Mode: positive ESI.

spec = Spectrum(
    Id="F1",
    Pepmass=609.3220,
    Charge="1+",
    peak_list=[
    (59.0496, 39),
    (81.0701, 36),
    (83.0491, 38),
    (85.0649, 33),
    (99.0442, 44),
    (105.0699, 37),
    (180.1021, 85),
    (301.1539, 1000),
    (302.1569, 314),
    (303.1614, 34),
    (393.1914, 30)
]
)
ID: No annotation. Retention 273 s.

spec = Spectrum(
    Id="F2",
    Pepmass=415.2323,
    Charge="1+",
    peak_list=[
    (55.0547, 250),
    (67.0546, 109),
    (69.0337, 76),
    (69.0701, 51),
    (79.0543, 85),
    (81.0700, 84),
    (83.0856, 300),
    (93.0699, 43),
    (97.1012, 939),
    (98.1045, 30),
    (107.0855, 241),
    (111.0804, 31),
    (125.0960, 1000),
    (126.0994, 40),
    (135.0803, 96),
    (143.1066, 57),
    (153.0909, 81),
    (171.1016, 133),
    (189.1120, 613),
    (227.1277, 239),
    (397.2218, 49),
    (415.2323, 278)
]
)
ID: Ion formula C21H35O8+; adduct and structure open. May be an in-source fragment. Estimated probability 0.94. Retention 273 s.
Peak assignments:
- 55.0547 C4H7+
- 67.0546 C5H7+
- 69.0337 C4H5O+
- 69.0701 C5H9+
- 79.0543 C6H7+
- 81.0700 C6H9+
- 83.0856 C6H11+
- 93.0699 C7H9+
- 97.1012 C7H13+
- 107.0855 C8H11+
- 125.0960 C8H13O+
- 143.1066 C8H15O2+
- 153.0909 C9H13O2+
- 171.1016 C9H15O3+
- 189.1120 C9H17O4+
- 227.1277 C12H19O4+ (C9H16O4 lost)
- 397.2218 C21H33O7+ (H2O lost)
- 415.2323 precursor

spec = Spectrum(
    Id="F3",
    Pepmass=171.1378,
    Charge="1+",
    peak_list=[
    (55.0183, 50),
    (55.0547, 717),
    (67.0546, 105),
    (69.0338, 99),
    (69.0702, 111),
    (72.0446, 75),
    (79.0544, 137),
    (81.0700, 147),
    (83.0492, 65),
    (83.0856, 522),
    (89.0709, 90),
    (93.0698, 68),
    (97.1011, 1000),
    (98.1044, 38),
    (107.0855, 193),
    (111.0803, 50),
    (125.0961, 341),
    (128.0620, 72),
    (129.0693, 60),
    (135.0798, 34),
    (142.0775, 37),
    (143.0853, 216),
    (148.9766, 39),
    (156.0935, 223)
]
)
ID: Ion formula C10H19O2+; adduct and structure open. Estimated probability 1.00. Retention 274 s.
Peak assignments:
- 55.0183 C3H3O+ (C7H16O lost)
- 55.0547 C4H7+ (C6H12O2 lost)
- 67.0546 C5H7+ (C5H12O2 lost)
- 69.0338 C4H5O+ (C6H14O lost)
- 69.0702 C5H9+ (C5H10O2 lost)
- 79.0544 C6H7+ (C4H12O2 lost)
- 81.0700 C6H9+ (C4H10O2 lost)
- 83.0492 C5H7O+ (C5H12O lost)
- 83.0856 C6H11+ (C4H8O2 lost)
- 93.0698 C7H9+ (C3H10O2 lost)
- 97.1011 C7H13+ (C3H6O2 lost)
- 107.0855 C8H11+ (C2H8O2 lost)
- 111.0803 C7H11O+ (C3H8O lost)
- 125.0961 C8H13O+ (C2H6O lost)

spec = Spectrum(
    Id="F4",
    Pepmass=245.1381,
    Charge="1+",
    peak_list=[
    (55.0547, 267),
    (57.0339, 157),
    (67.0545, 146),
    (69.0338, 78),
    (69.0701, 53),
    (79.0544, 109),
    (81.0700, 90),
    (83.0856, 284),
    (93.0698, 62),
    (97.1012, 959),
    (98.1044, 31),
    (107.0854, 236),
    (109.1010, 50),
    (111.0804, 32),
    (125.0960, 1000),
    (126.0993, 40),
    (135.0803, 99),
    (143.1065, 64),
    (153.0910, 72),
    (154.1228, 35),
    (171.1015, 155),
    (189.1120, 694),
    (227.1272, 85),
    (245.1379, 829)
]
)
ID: Ion formula C12H21O5+; adduct and structure open. May be an in-source fragment. Estimated probability 1.00. Retention 277 s.
Peak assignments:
- 55.0547 C4H7+ (C8H14O5 lost)
- 57.0339 C3H5O+ (C9H16O4 lost)
- 67.0545 C5H7+ (C7H14O5 lost)
- 69.0338 C4H5O+ (C8H16O4 lost)
- 69.0701 C5H9+ (C7H12O5 lost)
- 79.0544 C6H7+ (C6H14O5 lost)
- 81.0700 C6H9+ (C6H12O5 lost)
- 83.0856 C6H11+ (C6H10O5 lost)
- 93.0698 C7H9+ (C5H12O5 lost)
- 97.1012 C7H13+ (C5H8O5 lost)
- 107.0854 C8H11+ (C4H10O5 lost)
- 109.1010 C8H13+ (C4H8O5 lost)
- 125.0960 C8H13O+ (C4H8O4 lost)
- 143.1065 C8H15O2+ (C4H6O3 lost)
- 153.0910 C9H13O2+ (C3H8O3 lost)
- 171.1015 C9H15O3+ (C3H6O2 lost)
- 189.1120 C9H17O4+ (C3H4O lost)
- 227.1272 C12H19O4+ (H2O lost)
- 245.1379 precursor

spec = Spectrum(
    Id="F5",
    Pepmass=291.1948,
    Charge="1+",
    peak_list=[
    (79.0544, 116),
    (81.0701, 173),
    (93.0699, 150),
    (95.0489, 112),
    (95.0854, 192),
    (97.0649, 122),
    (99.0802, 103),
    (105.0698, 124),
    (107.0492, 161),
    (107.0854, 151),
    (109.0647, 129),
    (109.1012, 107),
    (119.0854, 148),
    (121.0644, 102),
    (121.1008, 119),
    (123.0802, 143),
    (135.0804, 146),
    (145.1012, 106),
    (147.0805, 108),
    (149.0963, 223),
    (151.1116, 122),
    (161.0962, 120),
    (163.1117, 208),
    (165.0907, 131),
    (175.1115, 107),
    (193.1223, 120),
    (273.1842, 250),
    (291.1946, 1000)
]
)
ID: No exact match. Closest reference: FA 18:4;O ([M+H-H2O]+ 275.2006), shifted by +15.9949 (+O). That gives C18H27O3+. The scaffold is a hypothesis. Retention 278 s.
Peak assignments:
- 79.0544 C6H7+
- 81.0701 C6H9+
- 93.0699 C7H9+ (C11H18O3 lost)
- 95.0489 C6H7O+ (C12H20O2 lost)
- 95.0854 C7H11+ (C11H16O3 lost)
- 97.0649 C6H9O+ (C12H18O2 lost)
- 99.0802 C6H11O+ (C12H16O2 lost)
- 105.0698 C8H9+ (C10H18O3 lost)
- 107.0492 C7H7O+ (C11H20O2 lost)
- 107.0854 C8H11+ (C10H16O3 lost)
- 109.0647 C7H9O+ (C11H18O2 lost)
- 109.1012 C8H13+ (C10H14O3 lost)
- 119.0854 C9H11+ (C9H16O3 lost)
- 121.0644 C8H9O+ (C10H18O2 lost)
- 145.1012 C11H13+ (C7H14O3 lost)
- 147.0805 C10H11O+ (C8H16O2 lost)
- 149.0963 C10H13O+ (C8H14O2 lost)
- 151.1116 C10H15O+ (C8H12O2 lost)
- 161.0962 C11H13O+ (C7H14O2 lost)
- 163.1117 C11H15O+ (C7H12O2 lost)
- 165.0907 C10H13O2+ (C8H14O lost)
- 175.1115 C12H15O+ (C6H12O2 lost)
- 273.1842 C18H25O2+ (H2O lost)
- 291.1946 precursor

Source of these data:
Organism: Homo sapiens
Acquired on: Q Exactive
Extract: ethanol-water (9:1)
Treatment: sleep restriction/sleep loss
Time: visit 1
Method: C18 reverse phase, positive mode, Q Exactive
Material: stool
Dataset: ONR Primary - Stool
Tags: metabolomics, GNPS, Humans, Sleep
